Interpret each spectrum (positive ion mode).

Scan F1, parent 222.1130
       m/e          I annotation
  222.1127        999 C12H16NO3+ precursor
  178.1226        368 C11H16NO+
  163.0390         91  C9H7O3+
  135.0440         78  C8H7O2+
  119.0493        336   C8H7O+
  118.0414         23
   91.0545         84    C7H7+
   87.0443         13
   59.0731         30
   58.0654        295   C3H8N+
Interpretation: Composition C12H16NO3+; not identified further. Confidence 1.00. Eluted at 0.6 min.
Possible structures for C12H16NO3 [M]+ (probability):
  0.09 C[N+](C)(C)CC(=O)c1ccc(C(=O)O)cc1 (in silico)
  0.07 C[N+](C)(C)C(C(=O)O)C(=O)c1ccccc1 (in silico)
  0.84 something else

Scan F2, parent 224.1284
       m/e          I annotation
  224.1283        999 C12H18NO3+ precursor
  200.9722         28
  177.9563         12
  165.0546        324  C9H9O3+
  159.9691         21
  155.9748         16
  141.9588         15
  121.0649        146   C8H9O+
  119.0493         41   C8H7O+
  113.9638         12
   93.0702        182    C7H9+
   91.0544         28    C7H7+
   79.0543         61    C6H7+
   60.0810         55  C3H10N+
   58.0654         90   C3H8N+
Interpretation: Composition C12H18NO3+; not identified further. Confidence 1.00. Eluted at 0.6 min.

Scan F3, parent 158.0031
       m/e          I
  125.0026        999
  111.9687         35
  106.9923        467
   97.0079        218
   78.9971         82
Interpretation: Unassigned. Eluted at 0.7 min.

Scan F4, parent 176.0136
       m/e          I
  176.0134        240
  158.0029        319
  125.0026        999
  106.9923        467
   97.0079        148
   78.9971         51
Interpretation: Not annotated. Eluted at 0.7 min.

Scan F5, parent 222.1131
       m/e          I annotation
  222.1127        999 C12H16NO3+ precursor
  198.9701         32
  180.9599         87
  178.1226        365 C11H16NO+
  163.0389         89  C9H7O3+
  162.9494         12
  135.0441         77  C8H7O2+
  119.0494        333   C8H7O+
  118.0413         22
   91.0544         82    C7H7+
   59.0732         35
   58.0654        290   C3H8N+
Interpretation: Composition C12H16NO3+; not identified further. Confidence 1.00. Eluted at 0.7 min.
Possible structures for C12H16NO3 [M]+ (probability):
  0.09 C[N+](C)(C)CC(=O)c1ccc(C(=O)O)cc1 (in silico)
  0.07 C[N+](C)(C)C(C(=O)O)C(=O)c1ccccc1 (in silico)
  0.84 something else

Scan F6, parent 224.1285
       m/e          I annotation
  224.1284        999 C12H18NO3+ precursor
  200.9571         19
  165.0547        342  C9H9O3+
  121.0650        151   C8H9O+
  119.0493         39   C8H7O+
   93.0702        199    C7H9+
   91.0544         32    C7H7+
   79.0544         58    C6H7+
   60.0810         53  C3H10N+
   58.0654         95   C3H8N+
Interpretation: Composition C12H18NO3+; not identified further. Confidence 1.00. Eluted at 0.7 min.
Possible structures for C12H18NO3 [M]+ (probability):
  0.10 tyrosine betaine, C[N+](C)(C)C(Cc1ccc(O)cc1)C(=O)O
  0.05 C[N+](C)(C)CC(OC(=O)O)c1ccccc1 (in silico)
  0.85 something else

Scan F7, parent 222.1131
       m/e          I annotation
  222.1127        999 C12H16NO3+ precursor
  178.1226        374 C11H16NO+
  163.0390         92  C9H7O3+
  135.0440         94  C8H7O2+
  119.0493        315   C8H7O+
  118.0414         24
   91.0544         88    C7H7+
   59.0732         41
   58.0654        316   C3H8N+
Interpretation: Composition C12H16NO3+; not identified further. Confidence 1.00. Eluted at 0.8 min.
Possible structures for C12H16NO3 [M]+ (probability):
  0.09 C[N+](C)(C)CC(=O)c1ccc(C(=O)O)cc1 (in silico)
  0.07 C[N+](C)(C)C(C(=O)O)C(=O)c1ccccc1 (in silico)
  0.84 something else

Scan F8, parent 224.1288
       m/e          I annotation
  224.1283        999 C12H18NO3+ precursor
  200.9719         29
  177.9550         11
  165.0546        326  C9H9O3+
  159.9691         17
  155.9748         20
  141.9586         13
  121.0649        147   C8H9O+
  119.0493         47   C8H7O+
  113.9640         10
   93.0701        184    C7H9+
   91.0544         30    C7H7+
   79.0543         61    C6H7+
   60.0810         58  C3H10N+
   58.0653         96   C3H8N+
Interpretation: Composition C12H18NO3+; not identified further. Confidence 1.00. Eluted at 0.8 min.
Possible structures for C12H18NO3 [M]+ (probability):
  0.10 tyrosine betaine, C[N+](C)(C)C(Cc1ccc(O)cc1)C(=O)O
  0.05 C[N+](C)(C)CC(OC(=O)O)c1ccccc1 (in silico)
  0.85 something else

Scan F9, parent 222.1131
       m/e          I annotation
  222.1127        999 C12H16NO3+ precursor
  178.1226        366 C11H16NO+
  163.0753         12
  163.0390         78  C9H7O3+
  135.0441         90  C8H7O2+
  119.0494        337   C8H7O+
  118.0417         21
   91.0545         91    C7H7+
   59.0732         42
   58.0654        320   C3H8N+
Interpretation: Composition C12H16NO3+; not identified further. Confidence 1.00. Eluted at 0.9 min.
Possible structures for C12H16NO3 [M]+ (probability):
  0.09 C[N+](C)(C)CC(=O)c1ccc(C(=O)O)cc1 (in silico)
  0.07 C[N+](C)(C)C(C(=O)O)C(=O)c1ccccc1 (in silico)
  0.84 something else

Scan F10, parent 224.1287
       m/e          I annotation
  224.1283        999 C12H18NO3+ precursor
  200.9724         40
  177.9561         21
  165.0546        313  C9H9O3+
  159.9689         20
  156.9830         10
  155.9748         27
  149.9611         41
  147.9817         46
  141.9587         16
  125.9612         16
  121.0649        145   C8H9O+
  119.0493         49   C8H7O+
  113.9638         14
  107.9506         17
   93.0702        194    C7H9+
   91.0544         29    C7H7+
   79.0543         57    C6H7+
   60.0810         50  C3H10N+
   58.0654         99   C3H8N+
Interpretation: Composition C12H18NO3+; not identified further. Confidence 1.00. Eluted at 0.9 min.

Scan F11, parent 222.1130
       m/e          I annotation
  222.1128        999 C12H16NO3+ precursor
  178.1227        388 C11H16NO+
  164.1281         33
  163.0390         90  C9H7O3+
  146.1176         55
  142.1036         23
  135.0441         90  C8H7O2+
  119.0494        336   C8H7O+
  118.0414         23
   91.0545         85    C7H7+
   59.0732         35
   58.0654        333   C3H8N+
Interpretation: Composition C12H16NO3+; not identified further. Confidence 1.00. Eluted at 1.0 min.
Possible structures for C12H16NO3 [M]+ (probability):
  0.09 C[N+](C)(C)CC(=O)c1ccc(C(=O)O)cc1 (in silico)
  0.07 C[N+](C)(C)C(C(=O)O)C(=O)c1ccccc1 (in silico)
  0.84 something else

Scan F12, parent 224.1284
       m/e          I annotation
  224.1283        999 C12H18NO3+ precursor
  200.9722         29
  177.9558         15
  165.0546        321  C9H9O3+
  159.9687         14
  155.9749         22
  121.0649        142   C8H9O+
  119.0493         55   C8H7O+
   93.0701        179    C7H9+
   91.0544         30    C7H7+
   79.0543         54    C6H7+
   60.0810         55  C3H10N+
   58.0653         96   C3H8N+
Interpretation: Composition C12H18NO3+; not identified further. Confidence 1.00. Eluted at 1.0 min.

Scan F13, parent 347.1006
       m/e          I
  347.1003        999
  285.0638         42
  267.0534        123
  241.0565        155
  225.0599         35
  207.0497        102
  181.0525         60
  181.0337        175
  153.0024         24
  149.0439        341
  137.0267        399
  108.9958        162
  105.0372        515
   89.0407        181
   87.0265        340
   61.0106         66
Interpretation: No confident match or formula. Eluted at 1.0 min.

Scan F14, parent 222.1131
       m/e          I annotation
  222.1127        999 C12H16NO3+ precursor
  178.1225        381 C11H16NO+
  163.0390         90  C9H7O3+
  135.0440         84  C8H7O2+
  119.0493        315   C8H7O+
  118.0413         23
   91.0544         79    C7H7+
   59.0723         29
   58.0677         43
   58.0645        246   C3H8N+
Interpretation: Composition C12H16NO3+; not identified further. Confidence 1.00. Eluted at 1.1 min.
Possible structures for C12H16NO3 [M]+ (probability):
  0.09 C[N+](C)(C)CC(=O)c1ccc(C(=O)O)cc1 (in silico)
  0.07 C[N+](C)(C)C(C(=O)O)C(=O)c1ccccc1 (in silico)
  0.84 something else

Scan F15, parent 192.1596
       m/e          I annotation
  192.1586        999 C9H22NO3+ precursor
  174.1483        653 C9H20NO2+
  156.1380        198 C9H18NO+
  116.1069         99 C6H14NO+
  114.0913         30 C6H12NO+
   98.0965        238  C6H12N+
   81.0698         20    C6H9+
   59.0492         55   C3H7O+
Interpretation: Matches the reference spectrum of Triisopropanolamine. Formula C9H21NO3, ion [M+H]+, structure CC(O)CN(CC(C)O)CC(C)O. Eluted at 1.1 min.

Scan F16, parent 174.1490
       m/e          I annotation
  174.1488        999 C9H20NO2+ precursor
  156.1383        115 C9H18NO+
  138.1276         13  C9H16N+
  116.1072         70 C6H14NO+
  114.0916         17 C6H12NO+
   98.0967        152  C6H12N+
   96.0811          7  C6H10N+
   86.0602          8  C4H8NO+
   81.0700         13    C6H9+
   70.0650          9   C4H8N+
   69.0699         11    C5H9+
   59.0493         39   C3H7O+
   58.0653         23   C3H8N+
   56.0498          6
   55.0545         11    C4H7+
Interpretation: Composition C9H20NO2+; not identified further. Confidence 1.00. Eluted at 1.1 min.

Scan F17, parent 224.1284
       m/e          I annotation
  224.1279        999 C12H18NO3+ precursor
  206.1176         23 C12H16NO2+
  206.0796         68
  200.9730         64
  180.0652         14 C9H10NO3+
  178.0854         18 C10H12NO2+
  177.9555         26
  165.0547        271  C9H9O3+
  164.0699         16 C9H10NO2+
  159.9690         17
  156.9823         21
  155.9750         37
  141.9587         21
  121.0651         74   C8H9O+
  119.0493        109   C8H7O+
  113.9638         15
   97.0284         24  C5H5O2+
   93.0702        110    C7H9+
   91.0541         35    C7H7+
   79.0540         25    C6H7+
   60.0809         40  C3H10N+
   58.0654         82   C3H8N+
Interpretation: Composition C12H18NO3+; not identified further. Confidence 0.96. Eluted at 1.1 min.

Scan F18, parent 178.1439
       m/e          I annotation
  178.1435        719 C8H20NO3+ precursor
  160.1334         60 C8H18NO2+
  159.9698         74
  147.9634         50
  141.9587         55
  131.9742         86
  129.9529         49
  119.0493         86
  116.1072        999 C6H14NO+
  113.9639        150
   98.0968        748  C6H12N+
   90.9479         34
   72.9371         38
   58.0654         57   C3H8N+
Interpretation: Composition C8H20NO3+; not identified further. Likely class: Organooxygen compounds. May be an in-source fragment. Confidence 0.96. Eluted at 1.1 min.

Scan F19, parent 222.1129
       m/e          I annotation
  222.1126        999 C12H16NO3+ precursor
  178.1226        358 C11H16NO+
  163.0390         84  C9H7O3+
  135.0440         80  C8H7O2+
  119.0493        321   C8H7O+
  118.0414         18
   91.0545         78    C7H7+
   59.0732         32
   58.0654        290   C3H8N+
Interpretation: Composition C12H16NO3+; not identified further. Confidence 1.00. Eluted at 1.2 min.
Possible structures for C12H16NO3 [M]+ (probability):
  0.09 C[N+](C)(C)CC(=O)c1ccc(C(=O)O)cc1 (in silico)
  0.07 C[N+](C)(C)C(C(=O)O)C(=O)c1ccccc1 (in silico)
  0.84 something else

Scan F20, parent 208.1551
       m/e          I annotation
  208.1542        999 C9H22NO4+ precursor
  150.1125         81 C6H16NO3+
  146.1176        267 C7H16NO2+
  132.1019         54 C6H14NO2+
  114.0916         16 C6H12NO+
   96.0810         26  C6H10N+
   88.0759         61 C4H10NO+
   86.0966          9
   74.0601         39  C3H8NO+
   70.0652        109   C4H8N+
   59.0493         43   C3H7O+
   58.0653          9
   56.0497          9
   55.0545          8
Interpretation: Composition C9H22NO4+; not identified further. Confidence 1.00. Eluted at 1.2 min.
Possible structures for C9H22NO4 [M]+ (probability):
  0.19 tris(2-hydroxyethyl)-(2-hydroxypropyl)azanium, CC(O)C[N+](CCO)(CCO)CCO
  0.81 something else

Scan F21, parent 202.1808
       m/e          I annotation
  202.1799        999 C11H24NO2+ precursor
  184.1331         22
  156.1383         12
  156.1020          9
  146.1176         11 C7H16NO2+
  144.1021         11
  142.0863         21
  123.1169         15   C9H15+
  102.0917        295 C5H12NO+
   85.0649         21   C5H9O+
   62.0602        111  C2H8NO+
   58.0653          9   C3H8N+
Interpretation: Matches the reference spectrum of 4-Hydroxy-1-(2-hydroxyethyl)-2,2,6,6-tetramethylpiperidine. Formula C11H23NO2, ion [M+H]+, structure CC1(C)CC(O)CC(C)(C)N1CCO. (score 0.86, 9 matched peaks). Eluted at 1.2 min.

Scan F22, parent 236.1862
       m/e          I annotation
  236.1859        999 C11H26NO4+ precursor
  218.1754        112 C11H24NO3+
  178.1438         20 C8H20NO3+
  174.1488        455 C9H20NO2+
  160.1332         28 C8H18NO2+
  156.1384        213 C9H18NO+
  138.1275         15
  116.1072         39 C6H14NO+
  114.0917         24 C6H12NO+
   98.0968        105  C6H12N+
Interpretation: Composition C11H26NO4+; not identified further. Confidence 1.00. Eluted at 1.2 min.

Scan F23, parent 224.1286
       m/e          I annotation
  224.1282        999 C12H18NO3+ precursor
  206.0805         49
  206.0428         13
  200.9720         25
  178.0859         24 C10H12NO2+
  177.9562         14
  165.0547        300  C9H9O3+
  159.9691         85
  155.9747         17
  141.9588         64
  131.9743         19
  121.0650        138   C8H9O+
  119.0494         40   C8H7O+
  113.9640         62
   97.0287         10
   93.0702        174    C7H9+
   91.0544         29    C7H7+
   90.9479         11
   79.0544         53    C6H7+
   72.9372         15
   60.0810         53  C3H10N+
   58.0654         84   C3H8N+
Interpretation: Composition C12H18NO3+; not identified further. Confidence 1.00. Eluted at 1.2 min.

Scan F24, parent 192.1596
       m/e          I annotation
  192.1593        999 C9H22NO3+ precursor
  174.1488        569 C9H20NO2+
  156.1384        138 C9H18NO+
  133.0648        114
  116.1072         91 C6H14NO+
  105.0701         22
   98.0968        164  C6H12N+
   59.0493         37   C3H7O+
   58.0653         37
Interpretation: [M+H]+, C9H21NO3, CC(O)CN(CC(C)O)CC(C)O, Triisopropanolamine [level 2]. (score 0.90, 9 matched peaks). Eluted at 1.3 min.

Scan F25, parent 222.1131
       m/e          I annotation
  222.1126        999 C12H16NO3+ precursor
  204.1230         56
  204.1020         47 C12H14NO2+
  204.0647         22
  178.1225        194 C11H16NO+
  176.1067         16 C11H14NO+
  176.0704         12 C10H10NO2+
  172.0968         23 C8H14NO3+
  163.0752         19 C10H11O2+
  163.0390        105  C9H7O3+
  145.0860         12 C7H13O3+
  135.0440         35  C8H7O2+
  119.0493        153   C8H7O+
  113.0599         35  C6H9O2+
  112.0760         20 C6H10NO+
   95.0493         15   C6H7O+
   91.0544         39    C7H7+
   83.0493         19   C5H7O+
   60.0810         19  C3H10N+
   60.0446         14  C2H6NO+
   59.0731         18
   58.0654        160   C3H8N+
Interpretation: Composition C12H16NO3+; not identified further. Confidence 0.99. Eluted at 1.3 min.

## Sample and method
Organism listed for the study: Cyanobacteria
MS platform: Q Exactive
Preparation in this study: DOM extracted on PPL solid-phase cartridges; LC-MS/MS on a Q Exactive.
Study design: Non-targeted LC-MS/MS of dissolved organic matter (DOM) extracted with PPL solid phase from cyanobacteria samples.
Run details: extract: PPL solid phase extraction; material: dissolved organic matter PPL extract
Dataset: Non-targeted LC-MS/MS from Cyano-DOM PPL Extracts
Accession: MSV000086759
